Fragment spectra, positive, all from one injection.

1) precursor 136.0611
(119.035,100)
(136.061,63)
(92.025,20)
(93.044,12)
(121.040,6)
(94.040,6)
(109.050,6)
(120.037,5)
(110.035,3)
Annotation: C5H5N5, seen as [M+H]+. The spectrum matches Adenine, Nc1ncnc2[nH]cnc12 (MSI level 2). tR 0.4 min.
Peak assignments: 92.025: C4H2N3+ (CH4N2 lost); 94.040: C4H4N3+ (CH2N2 lost); 109.050: C4H5N4+ (HCN lost); 119.035: C5H3N4+ (NH3 lost); 136.061: precursor

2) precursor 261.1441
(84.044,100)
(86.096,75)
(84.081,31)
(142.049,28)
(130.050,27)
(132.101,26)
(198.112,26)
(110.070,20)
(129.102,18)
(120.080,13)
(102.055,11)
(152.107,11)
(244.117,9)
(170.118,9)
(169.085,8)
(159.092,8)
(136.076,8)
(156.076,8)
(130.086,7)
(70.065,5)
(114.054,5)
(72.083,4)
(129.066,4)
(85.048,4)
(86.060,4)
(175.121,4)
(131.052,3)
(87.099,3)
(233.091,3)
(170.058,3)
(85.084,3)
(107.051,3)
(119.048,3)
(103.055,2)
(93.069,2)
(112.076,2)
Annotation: C11H20N2O5, [M+H]+: gamma-Glutamylleucine or an isomer (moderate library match). CC(C)CC(N=C(O)CCC(N)C(=O)O)C(=O)O. tR 3.3 min.
Peak assignments: 84.044: C4H6NO+ (C7H15NO4 lost); 86.096: C5H12N+ (C6H9NO5 lost); 114.054: C5H8NO2+ (C6H13NO3 lost); 130.050: C5H8NO3+ (C6H13NO2 lost); 132.101: C6H14NO2+ (C5H7NO3 lost); 142.049: C6H8NO3+ (C5H13NO2 lost); 152.107: C9H14NO+ (C2H7NO4 lost); 198.112: C10H16NO3+ (CH5NO2 lost)

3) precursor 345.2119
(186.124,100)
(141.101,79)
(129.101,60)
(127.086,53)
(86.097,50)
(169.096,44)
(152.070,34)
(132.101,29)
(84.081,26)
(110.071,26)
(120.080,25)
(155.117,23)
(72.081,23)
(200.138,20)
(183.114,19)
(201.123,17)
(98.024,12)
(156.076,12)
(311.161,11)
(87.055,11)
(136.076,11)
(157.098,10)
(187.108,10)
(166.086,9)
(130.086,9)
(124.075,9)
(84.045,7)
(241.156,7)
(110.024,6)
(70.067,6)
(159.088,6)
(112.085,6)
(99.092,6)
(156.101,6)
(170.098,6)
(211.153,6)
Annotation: Likely formula C15H28N4O5 ([M+H]+, ion C15H29N4O5+). (p = 0.98). tR 3.7 min.
Peak assignments: 72.081: C4H10N+; 84.081: C5H10N+; 86.097: C5H12N+; 87.055: C3H7N2O+; 99.092: C5H11N2+; 110.071: C5H8N3+; 124.075: C7H10NO+; 127.086: C6H11N2O+; 130.086: C6H12NO2+; 132.101: C6H14NO2+; 136.076: C8H10NO+; 141.101: C7H13N2O+; 152.070: C8H10NO2+ (C7H19N3O3 lost); 155.117: C8H15N2O+ (C7H14N2O4 lost); 156.076: C6H10N3O2+ (C9H19NO3 lost); 156.101: C8H14NO2+ (C7H15N3O3 lost); 166.086: C9H12NO2+ (C6H17N3O3 lost); 169.096: C8H13N2O2+ (C7H16N2O3 lost); 186.124: C8H16N3O2+ (C7H13NO3 lost); 187.108: C8H15N2O3+ (C7H14N2O2 lost); 200.138: C9H18N3O2+ (C6H11NO3 lost); 201.123: C9H17N2O3+ (C6H12N2O2 lost); 211.153: C10H19N4O+ (C5H10O4 lost)
Ranked candidates for C15H28N4O5 [M+H]+: Asn-Val-Leu, CC(C)CC(NC(=O)C(NC(=O)C(N)CC(N)=O)C(C)C)C(=O)O: 19%; Asn-Val-Ile, CCC(C)C(NC(=O)C(NC(=O)C(N)CC(N)=O)C(C)C)C(=O)O: 5%; none of these: 76%

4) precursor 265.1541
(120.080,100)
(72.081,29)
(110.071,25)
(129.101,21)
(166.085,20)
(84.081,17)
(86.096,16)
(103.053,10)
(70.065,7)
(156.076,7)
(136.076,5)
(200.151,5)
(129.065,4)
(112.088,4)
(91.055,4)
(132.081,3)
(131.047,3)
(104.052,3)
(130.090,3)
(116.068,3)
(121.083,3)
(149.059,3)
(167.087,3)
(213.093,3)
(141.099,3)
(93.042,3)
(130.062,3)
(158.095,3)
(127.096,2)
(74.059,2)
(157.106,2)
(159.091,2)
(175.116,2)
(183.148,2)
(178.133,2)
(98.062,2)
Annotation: Likely formula C14H20N2O3 ([M+H]+, ion C14H21N2O3+). (p = 0.96). tR 3.7 min.
Peak assignments: 70.065: C4H8N+ (C10H13NO3 lost); 72.081: C4H10N+ (C10H11NO3 lost); 84.081: C5H10N+ (C9H11NO3 lost); 86.096: C5H12N+ (C9H9NO3 lost); 129.065: C5H9N2O2+ (C9H12O lost); 136.076: C8H10NO+ (C6H11NO2 lost); 166.085: C9H12NO2+ (C5H9NO lost)

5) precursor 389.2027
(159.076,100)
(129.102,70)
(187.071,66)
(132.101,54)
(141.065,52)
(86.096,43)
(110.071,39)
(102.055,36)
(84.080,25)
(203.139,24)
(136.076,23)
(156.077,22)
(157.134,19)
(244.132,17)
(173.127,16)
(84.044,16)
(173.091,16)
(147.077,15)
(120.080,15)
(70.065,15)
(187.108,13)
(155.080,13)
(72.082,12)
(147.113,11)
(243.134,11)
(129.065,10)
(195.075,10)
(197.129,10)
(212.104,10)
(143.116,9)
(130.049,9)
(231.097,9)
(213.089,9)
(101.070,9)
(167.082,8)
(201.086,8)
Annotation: Likely formula C16H28N4O7 ([M+H]+, ion C16H29N4O7+). (p = 0.96). tR 3.5 min.
Peak assignments: 70.065: C4H8N+; 84.044: C4H6NO+; 84.080: C5H10N+; 86.096: C5H12N+; 101.070: C4H9N2O+; 102.055: C4H8NO2+; 110.071: C5H8N3+; 129.065: C5H9N2O2+; 130.049: C5H8NO3+; 132.101: C6H14NO2+; 136.076: C8H10NO+; 141.065: C6H9N2O2+; 143.116: C7H15N2O+; 147.113: C6H15N2O2+; 156.077: C6H10N3O2+; 159.076: C6H11N2O3+; 173.091: C7H13N2O3+; 173.127: C8H17N2O2+; 187.071: C7H11N2O4+; 195.075: C9H11N2O3+ (C7H18N2O4 lost); 201.086: C8H13N2O4+ (C8H16N2O3 lost); 203.139: C9H19N2O3+ (C7H10N2O4 lost); 231.097: C9H15N2O5+ (C7H14N2O2 lost); 243.134: C11H19N2O4+ (C5H10N2O3 lost); 244.132: C15H18NO2+ (CH11N3O5 lost)

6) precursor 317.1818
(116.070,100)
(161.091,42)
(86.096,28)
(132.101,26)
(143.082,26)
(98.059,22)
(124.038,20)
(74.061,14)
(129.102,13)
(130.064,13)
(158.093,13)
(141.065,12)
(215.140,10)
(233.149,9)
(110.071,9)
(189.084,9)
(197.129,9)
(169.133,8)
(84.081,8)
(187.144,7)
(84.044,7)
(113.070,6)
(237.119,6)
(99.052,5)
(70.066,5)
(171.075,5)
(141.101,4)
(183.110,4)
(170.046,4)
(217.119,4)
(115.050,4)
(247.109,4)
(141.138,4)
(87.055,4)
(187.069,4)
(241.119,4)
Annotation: Likely formula C13H24N4O5 ([M+H]+, ion C13H25N4O5+). (p = 0.94). tR 3.1 min.
Peak assignments: 84.044: C4H6NO+; 84.081: C5H10N+; 86.096: C5H12N+; 98.059: C5H8NO+; 110.071: C5H8N3+; 113.070: C5H9N2O+; 115.050: C4H7N2O2+; 116.070: C5H10NO2+; 124.038: C6H6NO2+ (C7H19N3O3 lost); 130.064: C9H8N+ (C4H17N3O5 lost); 132.101: C6H14NO2+ (C7H11N3O3 lost); 141.065: C6H9N2O2+ (C7H16N2O3 lost); 141.101: C7H13N2O+ (C6H12N2O4 lost); 143.082: C6H11N2O2+ (C7H14N2O3 lost); 161.091: C6H13N2O3+ (C7H12N2O2 lost); 169.133: C9H17N2O+ (C4H8N2O4 lost); 171.075: C7H11N2O3+ (C6H14N2O2 lost); 233.149: C10H21N2O4+ (C3H4N2O lost); 237.119: C7H17N4O5+ (C6H8 lost)

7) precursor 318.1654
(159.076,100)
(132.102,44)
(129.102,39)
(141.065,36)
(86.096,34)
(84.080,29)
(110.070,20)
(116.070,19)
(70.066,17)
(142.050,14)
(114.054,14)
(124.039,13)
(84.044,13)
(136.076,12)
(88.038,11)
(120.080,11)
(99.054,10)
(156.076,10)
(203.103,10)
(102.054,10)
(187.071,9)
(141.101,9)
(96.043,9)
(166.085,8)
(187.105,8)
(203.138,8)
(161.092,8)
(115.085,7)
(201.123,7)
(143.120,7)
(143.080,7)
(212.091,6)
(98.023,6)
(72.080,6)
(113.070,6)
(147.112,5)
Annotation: Likely formula C13H23N3O6 ([M+H]+, ion C13H24N3O6+). (p = 1.00). tR 3.2 min.
Peak assignments: 72.080: C4H10N+; 84.044: C4H6NO+; 84.080: C5H10N+; 86.096: C5H12N+; 88.038: C3H6NO2+; 96.043: C5H6NO+; 98.023: C4H4NO2+; 99.054: C4H7N2O+; 102.054: C4H8NO2+; 113.070: C5H9N2O+; 114.054: C5H8NO2+; 116.070: C5H10NO2+; 124.039: C6H6NO2+ (C7H18N2O4 lost); 132.102: C6H14NO2+ (C7H10N2O4 lost); 136.076: C8H10NO+ (C5H14N2O5 lost); 141.065: C6H9N2O2+ (C7H15NO4 lost); 141.101: C7H13N2O+ (C6H11NO5 lost); 142.050: C6H8NO3+ (C7H16N2O3 lost); 143.080: C6H11N2O2+ (C7H13NO4 lost); 147.112: C6H15N2O2+ (C7H9NO4 lost); 156.076: C6H10N3O2+ (C7H14O4 lost); 159.076: C6H11N2O3+ (C7H13NO3 lost); 161.092: C6H13N2O3+ (C7H11NO3 lost); 166.085: C9H12NO2+ (C4H12N2O4 lost); 187.071: C7H11N2O4+ (C6H13NO2 lost); 201.123: C9H17N2O3+ (C4H7NO3 lost); 203.103: C8H15N2O4+ (C5H9NO2 lost); 203.138: C9H19N2O3+ (C4H5NO3 lost); 212.091: C10H14NO4+ (C3H10N2O2 lost)
Ranked candidates for C13H23N3O6 [M+H]+: Asp-Ala-Ile, CCC(C)C(NC(=O)C(C)NC(=O)C(N)CC(=O)O)C(=O)O: 13%; Asp-Ala-Leu, CC(C)CC(NC(=O)C(C)NC(=O)C(N)CC(=O)O)C(=O)O: 3%; none of these: 84%

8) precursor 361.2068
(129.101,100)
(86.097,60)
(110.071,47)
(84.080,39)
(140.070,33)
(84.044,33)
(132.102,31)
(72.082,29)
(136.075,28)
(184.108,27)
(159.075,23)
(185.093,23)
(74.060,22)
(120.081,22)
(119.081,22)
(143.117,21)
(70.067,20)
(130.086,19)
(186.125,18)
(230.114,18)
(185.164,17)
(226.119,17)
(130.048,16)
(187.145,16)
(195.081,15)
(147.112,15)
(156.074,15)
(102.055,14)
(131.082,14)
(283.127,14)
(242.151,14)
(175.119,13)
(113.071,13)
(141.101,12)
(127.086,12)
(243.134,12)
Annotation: Likely formula C15H28N4O6 ([M+H]+, ion C15H29N4O6+). (p = 0.91). tR 3.4 min.
Peak assignments: 74.060: C3H8NO+; 84.044: C4H6NO+; 84.080: C5H10N+; 102.055: C4H8NO2+; 110.071: C5H8N3+; 113.071: C5H9N2O+; 119.081: C4H11N2O2+; 127.086: C6H11N2O+; 130.086: C6H12NO2+; 131.082: C5H11N2O2+; 132.102: C6H14NO2+; 136.075: C8H10NO+; 140.070: C7H10NO2+; 141.101: C7H13N2O+; 143.117: C7H15N2O+; 147.112: C6H15N2O2+; 159.075: C6H11N2O3+; 184.108: C8H14N3O2+ (C7H15NO4 lost); 185.164: C10H21N2O+ (C5H8N2O5 lost); 243.134: C11H19N2O4+ (C4H10N2O2 lost); 283.127: C13H19N2O5+ (C2H10N2O lost)

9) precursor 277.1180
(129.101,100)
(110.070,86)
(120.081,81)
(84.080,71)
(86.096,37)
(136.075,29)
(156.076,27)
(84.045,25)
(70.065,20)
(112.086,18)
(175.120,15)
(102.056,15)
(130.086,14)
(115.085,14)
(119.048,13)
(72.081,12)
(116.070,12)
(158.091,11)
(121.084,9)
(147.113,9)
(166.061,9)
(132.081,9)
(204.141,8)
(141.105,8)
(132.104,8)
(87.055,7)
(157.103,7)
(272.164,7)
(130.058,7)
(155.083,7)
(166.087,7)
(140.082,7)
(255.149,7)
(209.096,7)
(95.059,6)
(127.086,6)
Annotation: Ion formula C14H17N2O4+; adduct and structure open. (p = 0.99). tR 3.3 min.
Peak assignments: 70.065: C4H8N+; 72.081: C4H10N+; 84.045: C4H6NO+ (C10H11NO3 lost); 84.080: C5H10N+ (C9H7NO4 lost); 86.096: C5H12N+ (C9H5NO4 lost); 87.055: C3H7N2O+ (C11H10O3 lost); 115.085: C5H11N2O+ (C9H6O3 lost); 116.070: C5H10NO2+ (C9H7NO2 lost); 119.048: C8H7O+ (C6H10N2O3 lost); 127.086: C6H11N2O+ (C8H6O3 lost); 130.086: C6H12NO2+ (C8H5NO2 lost); 136.075: C8H10NO+ (C6H7NO3 lost)
Ranked candidates for C14H16N2O4 [M+H]+: 3-(5-benzyl-3,6-dioxopiperazin-2-yl)propanoic acid, O=C(O)CCC1NC(=O)C(Cc2ccccc2)NC1=O: 14%; none of these: 86%

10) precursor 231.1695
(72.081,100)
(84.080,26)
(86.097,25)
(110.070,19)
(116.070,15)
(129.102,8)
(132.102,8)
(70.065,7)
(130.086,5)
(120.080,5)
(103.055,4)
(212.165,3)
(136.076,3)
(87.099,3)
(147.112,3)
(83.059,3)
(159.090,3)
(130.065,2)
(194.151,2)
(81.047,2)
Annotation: Likely formula C11H22N2O3 ([M+H]+, ion C11H23N2O3+). (p = 0.93). tR 3.4 min.
Peak assignments: 70.065: C4H8N+ (C7H15NO3 lost); 72.081: C4H10N+ (C7H13NO3 lost); 84.080: C5H10N+ (C6H13NO3 lost); 86.097: C5H12N+ (C6H11NO3 lost); 116.070: C5H10NO2+ (C6H13NO lost); 130.086: C6H12NO2+ (C5H11NO lost)

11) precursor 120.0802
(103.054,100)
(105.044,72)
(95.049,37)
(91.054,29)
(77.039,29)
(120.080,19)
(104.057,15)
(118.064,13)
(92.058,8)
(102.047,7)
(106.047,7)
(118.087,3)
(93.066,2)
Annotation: Ion formula C8H10N+; adduct and structure open. May be an in-source fragment. (p = 0.94). tR 1.2 min.
Peak assignments: 77.039: C6H5+ (C2H5N lost); 91.054: C7H7+ (CH3N lost); 103.054: C8H7+ (NH3 lost)

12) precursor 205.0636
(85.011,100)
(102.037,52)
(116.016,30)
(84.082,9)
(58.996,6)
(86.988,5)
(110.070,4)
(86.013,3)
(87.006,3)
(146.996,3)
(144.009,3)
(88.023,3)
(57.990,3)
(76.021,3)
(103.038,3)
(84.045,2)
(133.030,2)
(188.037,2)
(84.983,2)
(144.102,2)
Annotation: Likely formula C7H12N2O3S ([M+H]+, ion C7H13N2O3S+). (p = 0.94). tR 0.6 min.
Peak assignments: 85.011: C4H5S+ (C3H8N2O3 lost); 102.037: C4H8NS+ (C3H5NO3 lost); 116.016: C4H6NOS+ (C3H7NO2 lost)
Ranked candidates for C7H12N2O3S [M+H]+: C=CSCC(N)C(=O)NCC(=O)O (in silico): 18%; 2-[(2-methyl-1,3-thiazolidine-4-carbonyl)amino]acetic acid, CC1NC(C(=O)NCC(=O)O)CS1: 6%; none of these: 76%

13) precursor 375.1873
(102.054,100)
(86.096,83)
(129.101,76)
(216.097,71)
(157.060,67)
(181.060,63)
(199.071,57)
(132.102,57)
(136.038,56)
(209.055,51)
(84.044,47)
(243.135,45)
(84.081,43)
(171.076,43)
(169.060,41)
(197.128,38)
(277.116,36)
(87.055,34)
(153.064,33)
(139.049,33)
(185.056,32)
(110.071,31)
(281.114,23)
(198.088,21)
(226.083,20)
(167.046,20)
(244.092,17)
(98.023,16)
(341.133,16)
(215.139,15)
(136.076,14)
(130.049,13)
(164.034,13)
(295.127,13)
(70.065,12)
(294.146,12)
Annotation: Likely formula C15H26N4O7 ([M+H]+, ion C15H27N4O7+). (p = 0.94). tR 3.3 min.
Peak assignments: 70.065: C4H8N+; 84.044: C4H6NO+; 84.081: C5H10N+; 86.096: C5H12N+; 87.055: C3H7N2O+; 98.023: C4H4NO2+; 102.054: C4H8NO2+; 110.071: C5H8N3+; 130.049: C5H8NO3+; 132.102: C6H14NO2+; 136.038: C7H6NO2+; 136.076: C8H10NO+; 139.049: C6H7N2O2+; 153.064: C7H9N2O2+; 157.060: C6H9N2O3+; 164.034: C8H6NO3+; 169.060: C7H9N2O3+; 171.076: C7H11N2O3+; 181.060: C8H9N2O3+ (C7H18N2O4 lost); 185.056: C7H9N2O4+ (C8H18N2O3 lost); 197.128: C10H17N2O2+ (C5H10N2O5 lost); 199.071: C8H11N2O4+ (C7H16N2O3 lost); 215.139: C10H19N2O3+ (C5H8N2O4 lost); 216.097: C8H14N3O4+ (C7H13NO3 lost); 243.135: C14H17N3O+•; 244.092: C9H14N3O5+ (C6H13NO2 lost); 277.116: C14H17N2O4+ (CH10N2O3 lost); 295.127: C14H19N2O5+ (CH8N2O2 lost)
Ranked candidates for C15H26N4O7 [M+H]+: Asn-Glu-Ile, CCC(C)C(NC(=O)C(CCC(=O)O)NC(=O)C(N)CC(N)=O)C(=O)O: 9%; Asn-Glu-Leu, CC(C)CC(NC(=O)C(CCC(=O)O)NC(=O)C(N)CC(N)=O)C(=O)O: 6%; none of these: 85%

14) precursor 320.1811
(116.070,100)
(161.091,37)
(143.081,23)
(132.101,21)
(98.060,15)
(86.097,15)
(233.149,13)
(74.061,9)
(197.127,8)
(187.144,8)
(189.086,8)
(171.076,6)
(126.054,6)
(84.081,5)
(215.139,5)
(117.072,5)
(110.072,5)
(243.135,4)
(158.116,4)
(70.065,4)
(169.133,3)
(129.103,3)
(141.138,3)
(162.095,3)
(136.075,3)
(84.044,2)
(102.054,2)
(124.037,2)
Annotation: Likely formula C13H25N3O6 ([M+H]+, ion C13H26N3O6+). Class: Carboxylic acids and derivatives. (p = 0.99). tR 3.1 min.
Peak assignments: 84.081: C5H10N+; 86.097: C5H12N+; 98.060: C5H8NO+; 110.072: C5H8N3+; 116.070: C5H10NO2+; 126.054: C6H8NO2+ (C7H18N2O4 lost); 132.101: C6H14NO2+ (C7H12N2O4 lost); 143.081: C6H11N2O2+ (C7H15NO4 lost); 161.091: C6H13N2O3+ (C7H13NO3 lost); 171.076: C7H11N2O3+ (C6H15NO3 lost); 187.144: C9H19N2O2+ (C4H7NO4 lost); 189.086: C7H13N2O4+ (C6H13NO2 lost); 197.127: C10H17N2O2+ (C3H9NO4 lost); 215.139: C10H19N2O3+ (C3H7NO3 lost); 233.149: C10H21N2O4+ (C3H5NO2 lost)
Ranked candidates for C13H25N3O6 [M+H]+: Ser-Thr-Ile, CCC(C)C(NC(=O)C(NC(=O)C(N)CO)C(C)O)C(=O)O: 11%; Ser-Thr-Leu, CC(C)CC(NC(=O)C(NC(=O)C(N)CO)C(C)O)C(=O)O: 10%; none of these: 79%

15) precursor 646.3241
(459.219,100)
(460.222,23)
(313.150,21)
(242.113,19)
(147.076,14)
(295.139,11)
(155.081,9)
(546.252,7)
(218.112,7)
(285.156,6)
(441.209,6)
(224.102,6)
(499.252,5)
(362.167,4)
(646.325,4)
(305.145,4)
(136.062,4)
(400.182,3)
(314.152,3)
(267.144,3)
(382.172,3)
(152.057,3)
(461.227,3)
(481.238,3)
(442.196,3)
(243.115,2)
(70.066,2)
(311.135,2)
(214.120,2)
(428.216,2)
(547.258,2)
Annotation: No confident match or formula. tR 3.2 min.

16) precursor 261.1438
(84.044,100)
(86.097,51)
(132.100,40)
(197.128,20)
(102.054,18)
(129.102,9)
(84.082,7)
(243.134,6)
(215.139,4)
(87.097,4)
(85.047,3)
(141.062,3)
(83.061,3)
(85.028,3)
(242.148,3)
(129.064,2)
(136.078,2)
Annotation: Likely formula C11H20N2O5 ([M+H]+, ion C11H21N2O5+). (p = 1.00). tR 1.9 min.
Peak assignments: 84.044: C4H6NO+ (C7H15NO4 lost); 86.097: C5H12N+ (C6H9NO5 lost); 102.054: C4H8NO2+ (C7H13NO3 lost); 197.128: C10H17N2O2+ (CH2O2 + H2O lost); 243.134: C11H19N2O4+ (H2O lost)
Ranked candidates for C11H20N2O5 [M+H]+: Glu-Leu, CC(C)CC(NC(=O)C(N)CCC(=O)O)C(=O)O: 50%; glutamylisoleucine, CCC(C)C(NC(=O)C(N)CCC(=O)O)C(=O)O: 4%; none of these: 46%

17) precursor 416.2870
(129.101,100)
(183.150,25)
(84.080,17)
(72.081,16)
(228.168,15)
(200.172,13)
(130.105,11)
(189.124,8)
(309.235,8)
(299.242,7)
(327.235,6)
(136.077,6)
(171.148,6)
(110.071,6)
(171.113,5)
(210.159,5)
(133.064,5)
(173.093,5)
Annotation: Likely formula C19H37N5O5 ([M+H]+, ion C19H38N5O5+). (p = 0.95). tR 1.5 min.
Peak assignments: 72.081: C4H10N+; 84.080: C5H10N+; 110.071: C5H8N3+; 133.064: C9H9O+; 171.113: C8H15N2O2+; 171.148: C9H19N2O+; 189.124: C8H17N2O3+; 210.159: C11H20N3O+; 299.242: C15H31N4O2+ (C4H7NO3 lost)
Ranked candidates for C19H37N5O5 [M+H]+: CC(NC(=O)C(NC(=O)C(NC(=O)C(N)CCCCN)C(C)C)C(C)C)C(=O)O (in silico): 19%; none of these: 81%

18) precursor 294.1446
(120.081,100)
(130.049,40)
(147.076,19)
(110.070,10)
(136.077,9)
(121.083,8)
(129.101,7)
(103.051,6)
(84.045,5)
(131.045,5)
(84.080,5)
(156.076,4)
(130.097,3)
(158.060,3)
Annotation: Neutral formula C14H19N3O4 ([M+H]+); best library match Phe-Gln, SMILES NC(Cc1ccccc1)C(=O)NC(CCC(N)=O)C(=O)O. tR 1.4 min.
Peak assignments: 84.045: C4H6NO+; 130.049: C5H8NO3+ (C9H12N2O lost); 147.076: C5H11N2O3+ (C9H9NO lost)

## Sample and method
Organism: Rattus norvegicus
Instrument: impact
Preparation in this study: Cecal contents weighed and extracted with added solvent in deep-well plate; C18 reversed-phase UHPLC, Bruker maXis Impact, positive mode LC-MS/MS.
This injection: material: cecal content; method: C18 reversed-phase UHPLC, positive mode, Bruker maXis Impact
